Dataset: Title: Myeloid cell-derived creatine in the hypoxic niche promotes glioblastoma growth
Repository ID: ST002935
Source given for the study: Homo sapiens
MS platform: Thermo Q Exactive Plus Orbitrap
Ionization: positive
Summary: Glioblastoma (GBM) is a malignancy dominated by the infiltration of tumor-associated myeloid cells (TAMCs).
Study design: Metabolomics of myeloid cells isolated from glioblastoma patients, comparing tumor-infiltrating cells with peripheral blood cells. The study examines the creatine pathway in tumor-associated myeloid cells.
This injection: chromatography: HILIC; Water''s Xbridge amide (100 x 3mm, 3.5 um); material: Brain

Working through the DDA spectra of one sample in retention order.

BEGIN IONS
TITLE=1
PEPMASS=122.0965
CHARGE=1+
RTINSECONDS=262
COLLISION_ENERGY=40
122.097 36 precursor
106.029 85
105.070 55 C8H9+ (NH3 lost)
104.070 149
96.044 246
95.060 11
87.044 13
81.044 50
80.049 999 C5H6N+ (C3H6 lost)
79.041 16
78.034 14
57.034 34
56.050 85 C3H6N+ (C5H6 lost)
53.039 11
END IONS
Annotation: The ion is C8H12N+.

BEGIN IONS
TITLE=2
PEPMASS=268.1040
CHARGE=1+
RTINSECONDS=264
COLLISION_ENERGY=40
222.061 11
204.050 12
199.045 10
136.062 999 C5H6N5+
END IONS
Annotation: The ion is C10H14N5O4+.
Ranked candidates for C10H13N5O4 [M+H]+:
14% 2-(hydroxymethyl)-5-(2-imino-1H-purin-9-yl)oxolane-3,4-diol, N=c1nc2c(c[nH]1)ncn2C1OC(CO)C(O)C1O
8% Adenosine, Nc1ncnc2c1ncn2C1OC(CO)C(O)C1O
4% 2-(6-aminopurin-9-yl)oxane-3,4,5-triol, Nc1ncnc2c1ncn2C1OCC(O)C(O)C1O
74% not listed

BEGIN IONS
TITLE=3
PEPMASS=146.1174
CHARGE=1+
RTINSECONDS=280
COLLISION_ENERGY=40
146.117 55 precursor
129.138 94
128.070 197
123.964 106
122.969 46
112.112 254
103.087 35
102.055 95 C4H8NO2+ (C3H8 lost)
100.076 143 C5H10NO+ (C2H6O lost)
100.021 73
87.044 59 C4H7O2+ (C3H9N lost)
86.097 41 C5H12N+ (C2H4O2 lost)
86.060 95 C4H8NO+ (C3H8O lost)
84.081 95 C5H10N+ (C2H6O2 lost)
80.929 33
72.081 999 C4H10N+ (C3H6O2 lost)
72.044 230 C3H6NO+ (C4H10O lost)
58.065 43 C3H8N+ (C4H8O2 lost)
56.050 72 C3H6N+ (C4H10O2 lost)
55.043 34
END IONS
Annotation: The ion is C7H16NO2+.

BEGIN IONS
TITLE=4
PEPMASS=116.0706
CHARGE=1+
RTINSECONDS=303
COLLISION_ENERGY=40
116.071 379 precursor
98.060 62 C5H8NO+ (H2O lost)
88.076 13
80.049 61 C5H6N+ (2 H2O lost)
72.044 38
70.065 999 C4H8N+ pyrrolinium (proline/pyrrolidine immonium)
70.029 12
58.065 17
56.050 11
END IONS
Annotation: [M+H]+ of C5H9NO2: Proline, O=C(O)C1CCCN1. Likely class: Carboxylic acids and derivatives.
Ranked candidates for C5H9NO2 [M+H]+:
91% Proline, O=C(O)C1CCCN1
9% not listed

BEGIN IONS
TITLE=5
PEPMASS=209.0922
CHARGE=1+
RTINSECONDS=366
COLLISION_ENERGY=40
209.091 225 precursor
192.102 37
191.118 189
191.082 29
165.139 872
163.123 177
163.086 67 C9H11N2O+ (CH2O2 lost)
153.102 264 C8H13N2O+ (C2O2 lost)
151.086 33
150.880 28
150.054 80 C8H8NO2+ (C2H5NO lost)
149.108 58
144.032 49
139.087 999 C7H11N2O+ (C3H2O2 lost)
135.091 111 C8H11N2+ (C2H2O3 lost)
127.086 117 C6H11N2O+ (C4H2O2 lost)
125.071 46 C6H9N2O+ (C4H4O2 lost)
121.076 85 C7H9N2+ (C3H4O3 lost)
109.076 499 C6H9N2+
95.060 227 C5H7N2+
94.065 35
89.079 68
88.076 66 C4H10NO+
87.044 106 C4H7O2+
71.086 214
59.049 30
57.070 57 C4H9+
53.002 26
END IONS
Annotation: The ion is C10H13N2O3+.

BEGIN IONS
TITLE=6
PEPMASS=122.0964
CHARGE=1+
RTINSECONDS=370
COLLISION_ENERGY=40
122.096 123 precursor
105.070 999 C8H9+ (NH3 lost)
104.070 526
88.023 22
87.044 21
81.045 43
80.049 39
79.054 18
79.018 22
74.060 20
72.970 14
69.034 29
66.083 13
57.034 109
56.050 262 C3H6N+ (C5H6 lost)
END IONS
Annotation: The ion is C8H12N+.
Ranked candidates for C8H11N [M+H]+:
25% Phenethylamine, NCCc1ccccc1
75% not listed

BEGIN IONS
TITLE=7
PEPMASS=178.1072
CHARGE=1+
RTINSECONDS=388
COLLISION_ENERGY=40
162.022 139
160.124 23
160.009 22
152.037 385
139.050 67
136.111 39
134.096 79
134.027 245
121.990 26
110.035 31
108.995 75
108.011 719
99.068 28
98.060 166 C5H8NO+ (C2H8O3 lost)
91.054 185
88.076 41 C4H10NO+ (C3H6O3 lost)
86.096 31
84.044 24
83.920 27
82.065 162 C5H8N+ (C2H8O4 lost)
80.049 582 C5H6N+ (C2H10O4 lost)
73.028 65 C3H5O2+
72.081 28
72.044 21
70.065 999 C4H8N+
70.029 33
56.965 35
56.050 64 C3H6N+
END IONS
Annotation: The ion is C7H16NO4+.

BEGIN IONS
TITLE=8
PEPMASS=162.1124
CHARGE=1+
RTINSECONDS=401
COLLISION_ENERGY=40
162.113 105 precursor
144.065 136
134.081 287 C5H12NO3+ (C2H4 lost)
132.066 105 C5H10NO3+ (C2H6 lost)
127.039 96
126.055 375
116.071 291 C5H10NO2+ (C2H6O lost)
114.055 404 C5H8NO2+ (C2H8O lost)
108.044 72
102.055 59 C4H8NO2+ (C3H8O lost)
99.044 148 C5H7O2+ (C2H9NO lost)
98.060 421 C5H8NO+ (C2H8O2 lost)
96.044 314 C5H6NO+ (C2H10O2 lost)
88.076 144 C4H10NO+ (C3H6O2 lost)
86.060 399 C4H8NO+ (C3H8O2 lost)
84.044 226 C4H6NO+ (C3H10O2 lost)
80.049 77 C5H6N+ (C2H10O3 lost)
74.060 222 C3H8NO+ (C4H8O2 lost)
73.052 418
72.044 999 C3H6NO+ (C4H10O2 lost)
70.065 186 C4H8N+ (C3H8O3 lost)
70.029 42 C3H4NO+ (C4H12O2 lost)
68.050 300 C4H6N+ (C3H10O3 lost)
61.028 50 C2H5O2+
60.045 91 C2H6NO+
58.065 74 C3H8N+
57.034 64 C3H5O+
56.050 144 C3H6N+
END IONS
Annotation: The ion is C7H16NO3+.
